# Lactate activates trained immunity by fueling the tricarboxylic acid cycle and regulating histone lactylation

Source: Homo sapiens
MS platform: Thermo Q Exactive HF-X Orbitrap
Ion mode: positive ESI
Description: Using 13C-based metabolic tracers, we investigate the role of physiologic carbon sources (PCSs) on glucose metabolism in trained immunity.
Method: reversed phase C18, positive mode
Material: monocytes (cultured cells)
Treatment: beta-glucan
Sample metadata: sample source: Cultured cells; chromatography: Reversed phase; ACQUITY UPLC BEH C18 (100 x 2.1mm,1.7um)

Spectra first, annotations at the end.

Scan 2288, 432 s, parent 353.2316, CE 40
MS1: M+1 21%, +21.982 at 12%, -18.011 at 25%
strong (>30%): 55.0545 [C4H7+] 83.0491 [C5H7O+] 91.0542 [C7H7+] 101.0597 [C5H9O2+] 111.0441 [C6H7O2+] 129.0546 [C6H9O3+] 147.0651 [C6H11O4+] 181.0859 [C10H13O3+] 189.1639 [C14H21+] 317.2108 [C20H29O3+ (2 H2O lost)]
medium (5-30%): 71.0856 [C5H11+] 93.0699 [C7H9+] 105.0698 [C8H9+] 119.0857 [C9H11+] 157.1012 [C12H13+] 173.1325 [C13H17+] 299.1997 [C20H27O2+ (3 H2O lost)] 353.2304 [C20H33O5+ (precursor)]
Scan 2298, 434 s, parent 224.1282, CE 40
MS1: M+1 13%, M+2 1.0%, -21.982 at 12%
strong (>30%): 93.0699 [C7H9+] 165.0547 [C9H9O3+ (C3H9N lost)] 224.1279 [C12H18NO3+ (precursor)]
medium (5-30%): 58.0654 [C3H8N+] 60.0810 [C3H10N+] 79.0542 [C6H7+] 91.0543 [C7H7+] 95.0491 [C6H7O+] 121.0648 [C8H9O+]
weak (<5%): 57.9548 71.0855 [C5H11+] 95.9703 103.0543 [C8H7+] 119.0491 [C8H7O+] 170.8832 176.9843 208.9463
Scan 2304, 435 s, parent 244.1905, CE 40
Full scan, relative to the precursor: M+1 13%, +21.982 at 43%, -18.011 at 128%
strong (>30%): 226.1800 [C13H24NO2+ (H2O lost)]
medium (5-30%): 55.0545 [C4H7+] 67.0544 [C5H7+] 69.0699 [C5H9+] 79.0542 [C6H7+] 81.0698 [C6H9+] 83.0855 [C6H11+] 95.0854 [C7H11+] 97.1012 [C7H13+] 163.1479 [C12H19+ (CH7NO3 lost)] 170.1902 [C11H24N+ (C2H2O3 lost)] 180.1747 [C12H22N+ (CH2O2 + H2O lost)]
weak (<5%): 57.0700 93.0697 [C7H9+] 107.0856 [C8H11+] 121.1011 [C9H13+] 173.1322 181.1589 [C12H21O+ (CH5NO2 lost)]
Scan 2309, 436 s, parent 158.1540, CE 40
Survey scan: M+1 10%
strong (>30%): 102.0913 [C5H12NO+ (C4H8 lost)] 158.1539 [C9H20NO+ (precursor)]
medium (5-30%): 57.0701 [C4H9+]
weak (<5%): 70.0651 81.0700 84.0445 91.0541 98.0600 112.0756 112.1121 [C7H14N+ (C2H6O lost)] 117.0700 131.0855
Scan 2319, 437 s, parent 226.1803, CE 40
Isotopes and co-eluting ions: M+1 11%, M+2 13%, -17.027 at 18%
strong (>30%): 83.0855 [C6H11+] 180.1746 [C12H22N+ (CH2O2 lost)] 226.1799 [C13H24NO2+ (precursor)]
medium (5-30%): 55.0545 [C4H7+] 57.0702 [C4H9+] 67.0543 [C5H7+] 69.0700 [C5H9+] 79.0543 [C6H7+] 81.0699 [C6H9+] 93.0699 [C7H9+] 95.0855 [C7H11+] 97.1011 [C7H13+] 107.0857 [C8H11+] 121.1013 [C9H13+] 163.1480 [C12H19+ (CH5NO2 lost)] 173.1329 181.1589 [C12H21O+ (CH3NO lost)] 185.0299
Scan 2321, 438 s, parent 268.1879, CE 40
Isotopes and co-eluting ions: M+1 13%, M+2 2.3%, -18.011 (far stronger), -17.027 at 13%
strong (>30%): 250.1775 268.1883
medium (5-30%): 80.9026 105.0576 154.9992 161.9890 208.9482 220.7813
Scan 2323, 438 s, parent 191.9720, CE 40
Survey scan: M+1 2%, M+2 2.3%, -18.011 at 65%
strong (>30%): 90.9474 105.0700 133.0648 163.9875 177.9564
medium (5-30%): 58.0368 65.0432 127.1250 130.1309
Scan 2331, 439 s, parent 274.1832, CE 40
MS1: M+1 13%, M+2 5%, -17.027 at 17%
strong (>30%): 57.0701 [C4H9+] 69.0699 [C5H9+] 81.0699 [C6H9+] 88.0758 [C4H10NO+] 95.0855 [C7H11+] 106.0863 [C4H12NO2+] 169.1045 [C10H17S+] 229.1255 [C12H21O2S+ (C2H7N lost)] 257.1565 [C14H25O2S+ (NH3 lost)]
medium (5-30%): 67.0544 [C5H7+] 70.0651 [C4H8N+] 71.0855 [C5H11+] 85.1011 [C6H13+] 127.0210 [C6H7OS+] 145.0319 [C6H9O2S+] 161.1325 [C12H17+] 183.1203 [C11H19S+ (C3H9NO2 lost)] 211.1153 [C12H19OS+ (C2H9NO lost)]
Scan 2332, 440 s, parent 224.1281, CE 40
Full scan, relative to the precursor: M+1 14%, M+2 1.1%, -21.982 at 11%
strong (>30%): 93.0699 [C7H9+] 165.0546 [C9H9O3+ (C3H9N lost)] 224.1279 [C12H18NO3+ (precursor)]
medium (5-30%): 58.0654 [C3H8N+] 60.0809 [C3H10N+] 79.0542 [C6H7+] 91.0542 [C7H7+] 95.0490 [C6H7O+] 121.0648 [C8H9O+]
weak (<5%): 53.0388 [C4H5+] 58.0668 103.0540 [C8H7+] 105.0447 119.0490 [C8H7O+] 214.7685
Scan 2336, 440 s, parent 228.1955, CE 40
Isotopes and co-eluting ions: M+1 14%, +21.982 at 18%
strong (>30%): 67.0543 [C5H7+] 81.0699 [C6H9+] 83.0855 [C6H11+] 95.0855 [C7H11+] 109.1012 [C8H13+] 175.1482 [C13H19+ (2 H2O + NH3 lost)]
medium (5-30%): 55.0545 [C4H7+] 69.0699 [C5H9+] 79.0542 [C6H7+] 93.0699 [C7H9+] 97.1012 [C7H13+] 111.0804 [C7H11O+] 119.0855 [C9H11+] 133.1012 [C10H13+ (C3H13NO2 lost)] 137.0960 151.1481 [C11H19+ (C2H7NO2 lost)] 193.1587 [C13H21O+ (H2O + NH3 lost)] 228.1956 [C13H26NO2+ (precursor)]
Scan 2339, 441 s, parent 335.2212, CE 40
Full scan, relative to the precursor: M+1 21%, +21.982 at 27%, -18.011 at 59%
strong (>30%): 55.0545 [C4H7+] 67.0544 [C5H7+] 79.0543 [C6H7+] 81.0699 [C6H9+] 83.0492 [C5H7O+] 91.0543 [C7H7+] 93.0699 [C7H9+] 101.0597 [C5H9O2+] 105.0700 [C8H9+] 111.0441 [C6H7O2+] 117.0699 [C9H9+] 121.0648 [C8H9O+] 129.0547 [C6H9O3+] 129.0699 [C10H9+] 147.0805 [C10H11O+] 189.1638 [C14H21+] 317.2101 [C20H29O3+ (H2O lost)] 335.2207 [C20H31O4+ (precursor)]
Scan 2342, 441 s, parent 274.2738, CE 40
strong (>30%): 274.2736 [C16H36NO2+ (precursor)]
medium (5-30%): 57.0701 [C4H9+] 70.0652 [C4H8N+] 71.0855 [C5H11+] 88.0757 [C4H10NO+] 106.0862 [C4H12NO2+]
weak (<5%): 69.0699 [C5H9+] 81.0698 85.1011 [C6H13+] 95.0855 121.0284 161.1327 167.0247 167.0340 169.1045 211.1155 229.1255 257.1566

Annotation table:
2288 (353.2316): Ion formula C20H33O5+; adduct and structure open.
2298 (224.1282): Ion formula C12H18NO3+; adduct and structure open.
Ranked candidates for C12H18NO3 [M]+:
  0.10 tyrosine betaine, C[N+](C)(C)C(Cc1ccc(O)cc1)C(=O)O
  0.05 C[N+](C)(C)CC(OC(=O)O)c1ccccc1 (in silico)
  0.85 none of these
2304 (244.1905): C13H26NO3+; most likely C13H25NO3 as [M+H]+. No structure assigned.
Ranked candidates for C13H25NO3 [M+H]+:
  0.21 13-amino-13-oxotridecanoic acid, NC(=O)CCCCCCCCCCCC(=O)O (in silico)
  0.79 none of these
2309 (158.1540): C9H20NO+; most likely C9H19NO as [M+H]+. No structure assigned.
2319 (226.1803): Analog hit: FA 13:1;O2 | [M+H-H2O]+ | delta -0.9840 | +HN -O. (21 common, 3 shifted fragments) That gives C13H24NO2+. Reads as O replaced by NH (such as acid to amide). The scaffold is a hypothesis. Co-elutes with 2304, which gives this ion as a fragment: possibly formed in the source.
2321 (268.1879): No confident match or formula.
2323 (191.9720): Not annotated.
2331 (274.1832): Ion formula C14H28NO2S+; adduct and structure open.
2332 (224.1281): Ion formula C12H18NO3+; adduct and structure open.
Ranked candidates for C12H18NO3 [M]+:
  0.10 tyrosine betaine, C[N+](C)(C)C(Cc1ccc(O)cc1)C(=O)O
  0.05 C[N+](C)(C)CC(OC(=O)O)c1ccccc1 (in silico)
  0.85 none of these
2336 (228.1955): Ion formula C13H26NO2+; adduct and structure open. Class: Fatty Acyls.
2339 (335.2212): Ion formula C20H31O4+; adduct and structure open.
Ranked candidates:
  0.25 PGI2, CCCCCC(O)C=CC1C(O)CC2OC(=CCCCC(=O)O)CC21 as [M+H-H2O]+
  0.08 6-keto-PGF1a, CCCCCC(O)C=CC1C(O)CC(O)C1CC(=O)CCCCC(=O)O as [M+H-2H2O]+
  0.67 none of these
2342 (274.2738): C16H35NO2, [M+H]+: Lauryldiethanolamine or an isomer (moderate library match). CCCCCCCCCCCCN(CCO)CCO Branching and double-bond position are not determined by this spectrum.
